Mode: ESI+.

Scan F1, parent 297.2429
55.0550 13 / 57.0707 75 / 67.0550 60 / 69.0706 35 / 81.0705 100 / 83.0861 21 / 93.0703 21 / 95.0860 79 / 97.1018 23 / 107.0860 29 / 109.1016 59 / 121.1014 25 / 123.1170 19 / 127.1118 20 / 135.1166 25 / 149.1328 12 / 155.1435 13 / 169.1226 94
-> [M+H]+ of C18H32O3. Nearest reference: FA 18:2;O; the fit is partial. Compound class: fatty acid. RT = 6.2 min.
Peak assignments: 55.0550: C4H7+ | 57.0707: C4H9+ | 67.0550: C5H7+ | 69.0706: C5H9+ | 81.0705: C6H9+ | 83.0861: C6H11+ | 93.0703: C7H9+ | 95.0860: C7H11+ | 97.1018: C7H13+ | 107.0860: C8H11+ | 109.1016: C8H13+ | 127.1118: C8H15O+

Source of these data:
Sample origin: Euphorbiaceae
Instrument: Q-Exactive Plus
Preparation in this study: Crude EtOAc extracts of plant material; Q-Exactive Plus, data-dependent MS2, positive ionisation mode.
Extract: ethyl acetate
Setting: New Caledonia
Method: Q-Exactive Plus, ddMS2, positive mode
Material: plant crude extract
Title: New Caledonian Euphorbiaceae part1
